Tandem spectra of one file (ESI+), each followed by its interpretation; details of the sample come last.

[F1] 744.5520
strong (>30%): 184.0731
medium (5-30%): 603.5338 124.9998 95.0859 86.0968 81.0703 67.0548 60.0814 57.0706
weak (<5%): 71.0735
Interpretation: Composition C41H79NO8P+; not identified further. tR 5.6 min.
Peaks:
57.0706 C4H9+
60.0814 C3H10N+
67.0548 C5H7+
81.0703 C6H9+
86.0968 C5H12N+
95.0859 C7H11+
124.9998 C2H6O4P+
184.0731 C5H15NO4P+
603.5338 C39H71O4+ (C2H8NO4P lost)

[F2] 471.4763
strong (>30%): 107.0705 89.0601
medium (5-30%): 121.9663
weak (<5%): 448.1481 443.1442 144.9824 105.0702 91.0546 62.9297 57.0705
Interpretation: Tentative composition C30H63O3+. tR 5.5 min.
Peaks:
107.0705 C4H11O3+

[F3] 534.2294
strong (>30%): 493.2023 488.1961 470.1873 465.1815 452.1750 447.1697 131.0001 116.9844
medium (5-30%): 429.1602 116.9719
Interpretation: Not annotated. tR 5.7 min.

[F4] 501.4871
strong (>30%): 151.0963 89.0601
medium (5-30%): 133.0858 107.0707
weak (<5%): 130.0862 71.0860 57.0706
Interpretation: Tentative composition C31H65O4+. tR 5.2 min.
Peaks:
107.0707 C4H11O3+
151.0963 C6H15O4+

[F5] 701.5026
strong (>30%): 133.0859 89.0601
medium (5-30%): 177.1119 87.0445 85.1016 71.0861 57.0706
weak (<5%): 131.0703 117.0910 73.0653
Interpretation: Composition C35H73O13+; not identified further. tR 2.9 min.
Peaks:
57.0706 C4H9+
71.0861 C5H11+
73.0653 C4H9O+
85.1016 C6H13+
87.0445 C4H7O2+
89.0601 C4H9O2+
117.0910 C6H13O2+

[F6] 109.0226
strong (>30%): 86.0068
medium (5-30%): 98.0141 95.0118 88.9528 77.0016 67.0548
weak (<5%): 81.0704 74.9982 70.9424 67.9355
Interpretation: Unassigned. tR 6.2 min.

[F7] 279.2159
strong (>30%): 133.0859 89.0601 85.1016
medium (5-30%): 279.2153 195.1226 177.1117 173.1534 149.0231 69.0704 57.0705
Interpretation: Level 3: related to the [M+H]+ ion of Tetraethyleneglycol monobutyl ether, CCCCOCCOCCOCCOCCO, with +C2H4 (+28.0313 Da). Ion C14H31O5+, neutral C14H30O5. Treat the relationship as a lead only. tR 3.7 min.
Peaks:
57.0705 C4H9+
85.1016 C6H13+ (C8H18O5 lost)
89.0601 C4H9O2+ (C10H22O3 lost)
173.1534 C10H21O2+ (C4H10O3 lost)
195.1226 C8H19O5+ (C6H12 lost)
279.2153 C14H31O5+ (precursor)

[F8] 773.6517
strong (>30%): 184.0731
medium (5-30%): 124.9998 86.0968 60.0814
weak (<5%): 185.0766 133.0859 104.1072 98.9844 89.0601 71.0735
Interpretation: Level 3: SM 39:1;O2 | C44H89N2O6P | [M+H]+. Only the total of carbons and double bonds is known. tR 5.6 min.
Peaks:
60.0814 C3H10N+
86.0968 C5H12N+
124.9998 C2H6O4P+
184.0731 C5H15NO4P+

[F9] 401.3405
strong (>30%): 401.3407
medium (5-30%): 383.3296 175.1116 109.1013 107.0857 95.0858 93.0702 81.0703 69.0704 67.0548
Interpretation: Ion C27H45O2+, likely [M+H]+ of C27H44O2; structure open. tR 3.3 min.
Peaks:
67.0548 C5H7+
69.0704 C5H9+
81.0703 C6H9+
93.0702 C7H9+
95.0858 C7H11+
107.0857 C8H11+
109.1013 C8H13+
175.1116 C12H15O+
401.3407 C27H45O2+ (precursor)
Ranked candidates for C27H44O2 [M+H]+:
7-Oxocholesterol, CC(C)CCCC(C)C1CCC2C3C(=O)C=C4CC(O)CCC4(C)C3CCC12C (0.30)
7-Dehydrocholesterol 5,6-oxide, CC(C)CCCC(C)C1CCC2C3=CC4OC45CC(O)CCC5(C)C3CCC21C (0.08)
C=C1CC(O)C(O)CC1=CC=C1CCCC2(C)C1CCC2C(C)CCCC(C)C (0.06)
alfacalcidol, C=C1C(=CC=C2CCCC3(C)C2CCC3C(C)CCCC(C)C)CC(O)CC1O (0.06)
CC(C)CCCC(C)C1CCC2C3CC(=O)C4C(=O)CCCC4(C)C3CCC12C (0.04)
other (0.46)

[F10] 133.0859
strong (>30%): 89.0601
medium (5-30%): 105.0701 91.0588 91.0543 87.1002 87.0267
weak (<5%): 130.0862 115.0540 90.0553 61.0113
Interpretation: Composition C6H13O3+; not identified further. May be an in-source fragment. tR 3.3 min.
Peaks:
89.0601 C4H9O2+ (C2H4O lost)

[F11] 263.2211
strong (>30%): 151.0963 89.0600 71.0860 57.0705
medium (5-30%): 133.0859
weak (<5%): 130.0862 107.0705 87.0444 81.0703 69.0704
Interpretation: Composition C14H31O4+; not identified further. tR 3.8 min.
Peaks:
57.0705 C4H9+
69.0704 C5H9+ (C9H22O4 lost)
71.0860 C5H11+ (C9H20O4 lost)
151.0963 C6H15O4+ (C8H16 lost)

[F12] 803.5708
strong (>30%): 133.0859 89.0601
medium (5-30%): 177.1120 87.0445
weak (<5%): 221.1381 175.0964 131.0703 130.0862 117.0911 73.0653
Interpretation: Composition C40H83O15+; not identified further. tR 2.9 min.
Peaks:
87.0445 C4H7O2+
89.0601 C4H9O2+
131.0703 C6H11O3+

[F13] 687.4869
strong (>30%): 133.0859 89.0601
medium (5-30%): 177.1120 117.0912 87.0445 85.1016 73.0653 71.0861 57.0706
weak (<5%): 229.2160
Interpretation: Composition C34H71O13+; not identified further. Class: Organooxygen compounds. tR 2.8 min.
Peaks:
57.0706 C4H9+
71.0861 C5H11+
73.0653 C4H9O+
85.1016 C6H13+
87.0445 C4H7O2+
89.0601 C4H9O2+
117.0912 C6H13O2+

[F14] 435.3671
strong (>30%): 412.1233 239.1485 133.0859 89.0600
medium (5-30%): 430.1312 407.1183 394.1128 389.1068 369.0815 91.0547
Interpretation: Composition C24H51O6+; not identified further. This ion alone may not settle the call. tR 6.4 min.
Peaks:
91.0547 C7H7+
239.1485 C10H23O6+ (C14H28 lost)

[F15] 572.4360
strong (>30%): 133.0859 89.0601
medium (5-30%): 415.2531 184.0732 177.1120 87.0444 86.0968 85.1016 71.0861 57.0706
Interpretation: Composition C28H62NO10+; not identified further. Class: Organooxygen compounds. tR 2.9 min.
Peaks:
57.0706 C4H9+
71.0861 C5H11+
85.1016 C6H13+
87.0444 C4H7O2+
89.0601 C4H9O2+
184.0732 C9H12O4+•
415.2531 C18H39O10+ (C10H23N lost)

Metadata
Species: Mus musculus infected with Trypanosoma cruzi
Mass spectrometer: q-exactive plus
Study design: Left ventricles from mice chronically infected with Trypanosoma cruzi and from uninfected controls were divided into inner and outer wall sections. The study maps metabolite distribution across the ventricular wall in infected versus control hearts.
Run details: treatment: Trypanosoma cruzi infection; health: chronic Chagas disease; material: left ventricle, inner wall
Dataset: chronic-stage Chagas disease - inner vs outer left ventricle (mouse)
